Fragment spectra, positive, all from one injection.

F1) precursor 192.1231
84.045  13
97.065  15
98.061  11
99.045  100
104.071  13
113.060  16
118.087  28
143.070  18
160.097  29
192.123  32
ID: The ion is C8H18NO4+. Estimated probability 1.00. RT 60 s.
Peaks: 84.045 C4H6NO+; 97.065 C6H9O+; 98.061 C5H8NO+; 99.045 C5H7O2+; 104.071 C4H10NO2+; 113.060 C6H9O2+; 118.087 C5H12NO2+; 143.070 C7H11O3+; 160.097 C7H14NO3+; 192.123 C8H18NO4+ precursor

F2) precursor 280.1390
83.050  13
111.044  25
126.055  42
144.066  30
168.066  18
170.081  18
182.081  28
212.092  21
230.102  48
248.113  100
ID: C11H22NO7+; most likely C11H21NO7 as [M+H]+. No structure assigned. Estimated probability 0.96. RT 62 s.
Peaks: 83.050 C5H7O+; 111.044 C6H7O2+; 126.055 C6H8NO2+; 144.066 C6H10NO3+; 168.066 C8H10NO3+; 170.081 C8H12NO3+; 182.081 C9H12NO3+; 212.092 C10H14NO4+; 230.102 C10H16NO5+; 248.113 C10H18NO6+

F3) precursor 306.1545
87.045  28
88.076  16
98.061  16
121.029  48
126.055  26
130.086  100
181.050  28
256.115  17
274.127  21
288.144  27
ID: The ion is C13H24NO7+. Estimated probability 0.99. RT 64 s.
Peaks: 87.045 C4H7O2+; 88.076 C4H10NO+; 98.061 C5H8NO+; 121.029 C7H5O2+; 126.055 C6H8NO2+; 130.086 C6H12NO2+; 288.144 C13H22NO6+

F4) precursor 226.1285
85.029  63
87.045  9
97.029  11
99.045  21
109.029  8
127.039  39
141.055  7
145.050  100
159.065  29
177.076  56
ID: C8H20NO6+; most likely C8H16O6 as [M+NH4]+. No structure assigned. Estimated probability 1.00. RT 64 s.
Peaks: 85.029 C4H5O2+; 87.045 C4H7O2+; 97.029 C5H5O2+; 99.045 C5H7O2+; 109.029 C6H5O2+; 127.039 C6H7O3+; 141.055 C7H9O3+; 145.050 C6H9O4+; 159.065 C7H11O4+; 177.076 C7H13O5+

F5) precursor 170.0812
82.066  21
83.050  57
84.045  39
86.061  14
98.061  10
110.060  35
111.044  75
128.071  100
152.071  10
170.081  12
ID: The ion is C8H12NO3+. Possibly formed in the source. Estimated probability 1.00. RT 65 s.
Peaks: 82.066 C5H8N+; 83.050 C5H7O+; 84.045 C4H6NO+; 86.061 C4H8NO+; 98.061 C5H8NO+; 110.060 C6H8NO+; 111.044 C6H7O2+; 128.071 C6H10NO2+; 152.071 C8H10NO2+; 170.081 C8H12NO3+ precursor

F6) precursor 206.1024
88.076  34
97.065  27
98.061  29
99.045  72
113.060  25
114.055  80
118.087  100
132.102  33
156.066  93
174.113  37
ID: The ion is C8H16NO5+. Estimated probability 1.00. RT 65 s.
Peaks: 88.076 C4H10NO+; 97.065 C6H9O+; 98.061 C5H8NO+; 99.045 C5H7O2+; 113.060 C6H9O2+; 114.055 C5H8NO2+; 118.087 C5H12NO2+; 132.102 C6H14NO2+; 156.066 C7H10NO3+

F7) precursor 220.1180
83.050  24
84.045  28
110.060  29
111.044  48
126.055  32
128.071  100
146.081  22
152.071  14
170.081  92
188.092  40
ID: The ion is C9H18NO5+. Estimated probability 1.00. RT 66 s.
Peaks: 83.050 C5H7O+; 84.045 C4H6NO+; 110.060 C6H8NO+; 111.044 C6H7O2+; 126.055 C6H8NO2+; 128.071 C6H10NO2+; 146.081 C6H12NO3+; 152.071 C8H10NO2+; 170.081 C8H12NO3+; 188.092 C8H14NO4+

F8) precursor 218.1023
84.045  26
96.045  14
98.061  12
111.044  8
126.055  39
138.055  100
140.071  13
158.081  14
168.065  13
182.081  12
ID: The ion is C9H16NO5+. Estimated probability 1.00. RT 67 s.
Peaks: 84.045 C4H6NO+; 96.045 C5H6NO+; 98.061 C5H8NO+; 111.044 C6H7O2+; 126.055 C6H8NO2+; 138.055 C7H8NO2+; 140.071 C7H10NO2+; 158.081 C7H12NO3+; 168.065 C8H10NO3+; 182.081 C9H12NO3+

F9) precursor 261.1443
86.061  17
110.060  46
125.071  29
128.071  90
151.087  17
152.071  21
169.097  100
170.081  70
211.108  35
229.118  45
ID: C11H21N2O5+; most likely C11H20N2O5 as [M+H]+. No structure assigned. Estimated probability 0.98. RT 71 s.
Peaks: 86.061 C4H8NO+; 110.060 C6H8NO+; 125.071 C6H9N2O+; 128.071 C6H10NO2+; 151.087 C8H11N2O+; 152.071 C8H10NO2+; 169.097 C8H13N2O2+; 170.081 C8H12NO3+; 211.108 C10H15N2O3+; 229.118 C10H17N2O4+

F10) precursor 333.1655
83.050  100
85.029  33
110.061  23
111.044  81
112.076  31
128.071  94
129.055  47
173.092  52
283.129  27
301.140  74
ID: C14H25N2O7+; most likely C14H24N2O7 as [M+H]+. No structure assigned. Estimated probability 0.76. RT 71 s.
Peaks: 83.050 C5H7O+; 85.029 C4H5O2+; 110.061 C6H8NO+; 111.044 C6H7O2+; 112.076 C6H10NO+; 128.071 C6H10NO2+; 129.055 C6H9O3+; 173.092 C7H13N2O3+; 283.129 C13H19N2O5+; 301.140 C13H21N2O6+

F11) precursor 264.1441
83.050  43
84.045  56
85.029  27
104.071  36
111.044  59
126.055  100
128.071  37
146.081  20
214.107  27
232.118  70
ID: C11H22NO6+; most likely C11H21NO6 as [M+H]+. No structure assigned. Class: Organooxygen compounds. Estimated probability 0.98. RT 74 s.
Peaks: 83.050 C5H7O+; 84.045 C4H6NO+; 85.029 C4H5O2+; 104.071 C4H10NO2+; 111.044 C6H7O2+; 126.055 C6H8NO2+; 128.071 C6H10NO2+; 146.081 C6H12NO3+; 214.107 C10H16NO4+; 232.118 C10H18NO5+

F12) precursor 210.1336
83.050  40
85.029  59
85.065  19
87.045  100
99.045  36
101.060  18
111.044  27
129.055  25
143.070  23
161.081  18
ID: The ion is C8H20NO5+. Class: Organooxygen compounds. Estimated probability 1.00. RT 74 s.
Peaks: 83.050 C5H7O+; 85.029 C4H5O2+; 85.065 C5H9O+; 87.045 C4H7O2+; 99.045 C5H7O2+; 101.060 C5H9O2+; 111.044 C6H7O2+; 129.055 C6H9O3+; 143.070 C7H11O3+; 161.081 C7H13O4+

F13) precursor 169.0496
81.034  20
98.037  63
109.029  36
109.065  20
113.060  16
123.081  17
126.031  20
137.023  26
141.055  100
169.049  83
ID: The ion is C8H9O4+. Possibly formed in the source. Estimated probability 1.00. RT 76 s.
Peaks: 81.034 C5H5O+; 109.029 C6H5O2+; 113.060 C6H9O2+; 126.031 C6H6O3+•; 137.023 C7H5O3+; 141.055 C7H9O3+; 169.049 C8H9O4+ precursor

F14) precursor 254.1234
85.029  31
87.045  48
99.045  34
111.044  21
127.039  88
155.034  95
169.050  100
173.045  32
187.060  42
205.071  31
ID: C9H20NO7+; most likely C9H16O7 as [M+NH4]+. No structure assigned. Estimated probability 0.99. RT 77 s.
Peaks: 85.029 C4H5O2+; 87.045 C4H7O2+; 99.045 C5H7O2+; 111.044 C6H7O2+; 127.039 C6H7O3+; 155.034 C7H7O4+; 169.050 C8H9O4+; 173.045 C7H9O5+; 187.060 C8H11O5+; 205.071 C8H13O6+

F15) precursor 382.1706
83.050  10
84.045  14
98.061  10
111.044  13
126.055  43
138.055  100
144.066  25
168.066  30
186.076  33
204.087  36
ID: C15H28NO10+; most likely C15H27NO10 as [M+H]+. No structure assigned. Estimated probability 0.97. RT 80 s.
Peaks: 83.050 C5H7O+; 84.045 C4H6NO+; 98.061 C5H8NO+; 111.044 C6H7O2+; 126.055 C6H8NO2+; 138.055 C7H8NO2+; 144.066 C6H10NO3+; 168.066 C8H10NO3+; 186.076 C8H12NO4+; 204.087 C8H14NO5+

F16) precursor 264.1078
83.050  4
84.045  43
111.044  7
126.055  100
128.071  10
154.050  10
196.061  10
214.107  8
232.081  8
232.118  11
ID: C10H18NO7+; most likely C10H17NO7 as [M+H]+. No structure assigned. Estimated probability 0.90. RT 82 s.
Peaks: 84.045 C4H6NO+; 111.044 C6H7O2+; 126.055 C6H8NO2+; 128.071 C6H10NO2+; 154.050 C7H8NO3+; 196.061 C9H10NO4+; 232.081 C9H14NO6+

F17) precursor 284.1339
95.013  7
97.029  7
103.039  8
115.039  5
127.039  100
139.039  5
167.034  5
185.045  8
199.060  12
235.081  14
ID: C10H22NO8+; most likely C10H18O8 as [M+NH4]+. No structure assigned. Estimated probability 0.99. RT 82 s.
Peaks: 95.013 C5H3O2+; 97.029 C5H5O2+; 103.039 C4H7O3+; 115.039 C5H7O3+; 127.039 C6H7O3+; 139.039 C7H7O3+; 167.034 C8H7O4+; 185.045 C8H9O5+; 199.060 C9H11O5+; 235.081 C9H15O7+
Structure candidates for C10H18O8 [M+NH4]+, most likely first: COC(=O)C1(OC)CC(O)C(O)C(C(O)CO)O1 (in silico), p=0.16; COC1(C(=O)O)CC(O)CC(C(O)C(O)CO)O1, p=0.04; not listed, p=0.80

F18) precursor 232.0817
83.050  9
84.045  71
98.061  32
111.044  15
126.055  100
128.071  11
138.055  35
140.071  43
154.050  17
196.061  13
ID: The ion is C9H14NO6+. Estimated probability 1.00. RT 82 s.
Peaks: 83.050 C5H7O+; 84.045 C4H6NO+; 98.061 C5H8NO+; 111.044 C6H7O2+; 126.055 C6H8NO2+; 128.071 C6H10NO2+; 138.055 C7H8NO2+; 140.071 C7H10NO2+; 154.050 C7H8NO3+; 196.061 C9H10NO4+

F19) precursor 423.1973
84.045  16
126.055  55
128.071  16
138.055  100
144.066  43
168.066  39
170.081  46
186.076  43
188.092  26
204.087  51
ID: C17H31N2O10+; most likely C17H30N2O10 as [M+H]+. No structure assigned. Estimated probability 0.96. RT 87 s.
Peaks: 84.045 C4H6NO+; 126.055 C6H8NO2+; 128.071 C6H10NO2+; 138.055 C7H8NO2+; 144.066 C6H10NO3+; 168.066 C8H10NO3+; 170.081 C8H12NO3+; 186.076 C8H12NO4+; 188.092 C8H14NO4+; 204.087 C8H14NO5+

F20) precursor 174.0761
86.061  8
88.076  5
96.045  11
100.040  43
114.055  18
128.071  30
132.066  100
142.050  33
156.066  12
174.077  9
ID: C7H12NO4+; most likely C7H11NO4 as [M+H]+. No structure assigned. Estimated probability 0.97. RT 87 s.
Peaks: 86.061 C4H8NO+; 88.076 C4H10NO+; 96.045 C5H6NO+; 100.040 C4H6NO2+; 114.055 C5H8NO2+; 128.071 C6H10NO2+; 132.066 C5H10NO3+; 142.050 C6H8NO3+; 156.066 C7H10NO3+; 174.077 C7H12NO4+ precursor

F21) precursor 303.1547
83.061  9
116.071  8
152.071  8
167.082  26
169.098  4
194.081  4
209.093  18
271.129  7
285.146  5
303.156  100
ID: Best ion formula, uncertain: C13H23N2O6+. Estimated probability 0.52. RT 88 s.
Peaks: 83.061 C4H7N2+; 116.071 C5H10NO2+; 152.071 C8H10NO2+; 167.082 C8H11N2O2+; 169.098 C8H13N2O2+; 194.081 C10H12NO3+; 209.093 C10H13N2O3+; 271.129 C12H19N2O5+; 285.146 C13H21N2O5+; 303.156 C13H23N2O6+ precursor

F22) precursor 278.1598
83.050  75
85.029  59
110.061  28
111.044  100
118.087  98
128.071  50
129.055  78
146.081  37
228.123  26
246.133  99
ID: Lipid: CAR 5:0;O2 (C12H23NO6, [M+H]+). The places of the oxygens and of any double bond are not determined. RT 88 s.
Peaks: 83.050 C5H7O+; 85.029 C4H5O2+; 110.061 C6H8NO+; 111.044 C6H7O2+; 118.087 C5H12NO2+; 128.071 C6H10NO2+; 129.055 C6H9O3+; 146.081 C6H12NO3+; 228.123 C11H18NO4+; 246.133 C11H20NO5+

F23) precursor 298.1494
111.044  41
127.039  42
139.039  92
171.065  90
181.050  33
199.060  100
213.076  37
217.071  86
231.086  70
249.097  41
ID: C11H24NO8+; most likely C11H20O8 as [M+NH4]+. No structure assigned. Estimated probability 0.91. RT 92 s.
Peaks: 111.044 C6H7O2+; 127.039 C6H7O3+; 139.039 C7H7O3+; 171.065 C8H11O4+; 181.050 C9H9O4+; 199.060 C9H11O5+; 213.076 C10H13O5+; 217.071 C9H13O6+; 231.086 C10H15O6+; 249.097 C10H17O7+

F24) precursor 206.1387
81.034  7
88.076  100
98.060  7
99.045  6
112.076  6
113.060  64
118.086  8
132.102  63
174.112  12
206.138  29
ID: The ion is C9H20NO4+. Estimated probability 0.98. RT 92 s.
Peaks: 81.034 C5H5O+; 88.076 C4H10NO+; 98.060 C5H8NO+; 99.045 C5H7O2+; 112.076 C6H10NO+; 113.060 C6H9O2+; 118.086 C5H12NO2+; 132.102 C6H14NO2+; 174.112 C8H16NO3+; 206.138 C9H20NO4+ precursor

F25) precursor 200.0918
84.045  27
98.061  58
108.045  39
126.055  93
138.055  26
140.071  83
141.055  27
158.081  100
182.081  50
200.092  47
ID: The ion is C9H14NO4+. Estimated probability 1.00. RT 93 s.
Peaks: 84.045 C4H6NO+; 98.061 C5H8NO+; 108.045 C6H6NO+; 126.055 C6H8NO2+; 138.055 C7H8NO2+; 140.071 C7H10NO2+; 141.055 C7H9O3+; 158.081 C7H12NO3+; 182.081 C9H12NO3+; 200.092 C9H14NO4+ precursor

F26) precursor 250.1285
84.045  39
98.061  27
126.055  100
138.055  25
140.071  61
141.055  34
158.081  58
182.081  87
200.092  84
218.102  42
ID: C10H20NO6+; most likely C10H19NO6 as [M+H]+. No structure assigned. Estimated probability 1.00. RT 94 s.
Peaks: 84.045 C4H6NO+; 98.061 C5H8NO+; 126.055 C6H8NO2+; 138.055 C7H8NO2+; 140.071 C7H10NO2+; 141.055 C7H9O3+; 158.081 C7H12NO3+; 182.081 C9H12NO3+; 200.092 C9H14NO4+; 218.102 C9H16NO5+

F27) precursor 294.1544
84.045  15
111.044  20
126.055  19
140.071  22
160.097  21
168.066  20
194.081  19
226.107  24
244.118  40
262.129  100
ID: C12H24NO7+; most likely C12H23NO7 as [M+H]+. No structure assigned. Estimated probability 0.94. RT 94 s.
Peaks: 84.045 C4H6NO+; 111.044 C6H7O2+; 126.055 C6H8NO2+; 140.071 C7H10NO2+; 160.097 C7H14NO3+; 194.081 C10H12NO3+; 226.107 C11H16NO4+; 244.118 C11H18NO5+; 262.129 C11H20NO6+

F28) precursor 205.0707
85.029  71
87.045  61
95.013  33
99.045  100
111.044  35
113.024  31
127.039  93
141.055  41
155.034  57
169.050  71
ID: The ion is C8H13O6+. Estimated probability 1.00. RT 94 s.
Peaks: 85.029 C4H5O2+; 87.045 C4H7O2+; 95.013 C5H3O2+; 99.045 C5H7O2+; 111.044 C6H7O2+; 113.024 C5H5O3+; 127.039 C6H7O3+; 141.055 C7H9O3+; 155.034 C7H7O4+; 169.050 C8H9O4+

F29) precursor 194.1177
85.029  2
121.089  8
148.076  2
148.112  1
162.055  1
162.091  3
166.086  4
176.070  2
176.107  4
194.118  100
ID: The ion is C11H16NO2+. Estimated probability 1.00. RT 97 s.
Peaks: 85.029 C4H5O2+; 121.089 C8H11N+•; 148.076 C9H10NO+; 148.112 C10H14N+; 162.091 C10H12NO+; 166.086 C9H12NO2+; 176.107 C11H14NO+; 194.118 C11H16NO2+ precursor

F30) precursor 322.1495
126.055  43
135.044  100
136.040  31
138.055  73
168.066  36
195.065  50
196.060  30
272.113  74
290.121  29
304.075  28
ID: C13H24NO8+; most likely C13H23NO8 as [M+H]+. No structure assigned. Estimated probability 0.93. RT 102 s.
Peaks: 126.055 C6H8NO2+; 135.044 C8H7O2+; 136.040 C7H6NO2+; 138.055 C7H8NO2+; 168.066 C8H10NO3+; 195.065 C10H11O4+; 272.113 C12H18NO6+

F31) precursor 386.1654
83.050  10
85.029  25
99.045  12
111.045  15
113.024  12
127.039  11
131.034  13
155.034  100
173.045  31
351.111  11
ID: C14H28NO11+; most likely C14H24O11 as [M+NH4]+. No structure assigned. Estimated probability 0.99. RT 105 s.
Peaks: 83.050 C5H7O+; 85.029 C4H5O2+; 99.045 C5H7O2+; 111.045 C6H7O2+; 113.024 C5H5O3+; 127.039 C6H7O3+; 131.034 C5H7O4+; 155.034 C7H7O4+; 173.045 C7H9O5+

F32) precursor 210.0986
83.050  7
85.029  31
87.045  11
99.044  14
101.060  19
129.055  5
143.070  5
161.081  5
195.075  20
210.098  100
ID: C8H12N5O2+; most likely C8H11N5O2 as [M+H]+. No structure assigned. Estimated probability 0.96. RT 105 s.
Peaks: 83.050 C5H7O+; 85.029 C4H5O2+; 87.045 C4H7O2+; 99.044 C5H7O2+; 101.060 C5H9O2+; 195.075 C7H9N5O2+•; 210.098 C8H12N5O2+ precursor

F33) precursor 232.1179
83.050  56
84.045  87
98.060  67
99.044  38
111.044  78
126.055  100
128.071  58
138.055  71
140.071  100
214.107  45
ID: The ion is C10H18NO5+. Estimated probability 1.00. RT 106 s.
Peaks: 83.050 C5H7O+; 84.045 C4H6NO+; 98.060 C5H8NO+; 99.044 C5H7O2+; 111.044 C6H7O2+; 126.055 C6H8NO2+; 128.071 C6H10NO2+; 138.055 C7H8NO2+; 140.071 C7H10NO2+; 214.107 C10H16NO4+

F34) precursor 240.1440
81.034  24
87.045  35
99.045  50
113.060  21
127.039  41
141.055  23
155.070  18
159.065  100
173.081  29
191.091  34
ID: C9H22NO6+; most likely C9H18O6 as [M+NH4]+. No structure assigned. Estimated probability 0.99. RT 106 s.
Peaks: 81.034 C5H5O+; 87.045 C4H7O2+; 99.045 C5H7O2+; 113.060 C6H9O2+; 127.039 C6H7O3+; 141.055 C7H9O3+; 155.070 C8H11O3+; 159.065 C7H11O4+; 173.081 C8H13O4+; 191.091 C8H15O5+

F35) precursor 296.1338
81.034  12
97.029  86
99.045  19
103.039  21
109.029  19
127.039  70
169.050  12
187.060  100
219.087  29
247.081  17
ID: C11H22NO8+; most likely C11H18O8 as [M+NH4]+. No structure assigned. Estimated probability 0.98. RT 107 s.
Peaks: 81.034 C5H5O+; 97.029 C5H5O2+; 99.045 C5H7O2+; 103.039 C4H7O3+; 109.029 C6H5O2+; 127.039 C6H7O3+; 169.050 C8H9O4+; 187.060 C8H11O5+; 219.087 C9H15O6+; 247.081 C10H15O7+

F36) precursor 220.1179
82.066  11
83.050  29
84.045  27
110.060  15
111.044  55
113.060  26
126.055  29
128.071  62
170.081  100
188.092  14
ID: The ion is C9H18NO5+. Class: Organooxygen compounds. Estimated probability 1.00. RT 108 s.
Peaks: 82.066 C5H8N+; 83.050 C5H7O+; 84.045 C4H6NO+; 110.060 C6H8NO+; 111.044 C6H7O2+; 113.060 C6H9O2+; 126.055 C6H8NO2+; 128.071 C6H10NO2+; 170.081 C8H12NO3+; 188.092 C8H14NO4+

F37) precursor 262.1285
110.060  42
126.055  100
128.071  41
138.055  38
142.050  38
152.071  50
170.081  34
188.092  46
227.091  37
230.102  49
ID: The ion is C11H20NO6+. Estimated probability 0.99. RT 110 s.
Peaks: 110.060 C6H8NO+; 126.055 C6H8NO2+; 128.071 C6H10NO2+; 138.055 C7H8NO2+; 142.050 C6H8NO3+; 152.071 C8H10NO2+; 170.081 C8H12NO3+; 188.092 C8H14NO4+; 227.091 C11H15O5+

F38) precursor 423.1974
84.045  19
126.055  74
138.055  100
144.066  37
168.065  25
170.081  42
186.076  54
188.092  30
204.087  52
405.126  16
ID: C17H31N2O10+; most likely C17H30N2O10 as [M+H]+. No structure assigned. Estimated probability 0.96. RT 112 s.
Peaks: 84.045 C4H6NO+; 126.055 C6H8NO2+; 138.055 C7H8NO2+; 144.066 C6H10NO3+; 168.065 C8H10NO3+; 170.081 C8H12NO3+; 186.076 C8H12NO4+; 188.092 C8H14NO4+; 204.087 C8H14NO5+

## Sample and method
Source given for the study: environmental samples
MS platform: Q Exactive
Preparation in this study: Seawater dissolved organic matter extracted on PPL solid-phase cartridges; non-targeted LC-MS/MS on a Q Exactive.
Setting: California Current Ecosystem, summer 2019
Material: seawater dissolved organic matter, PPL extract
Extract: PPL solid-phase extraction
Project: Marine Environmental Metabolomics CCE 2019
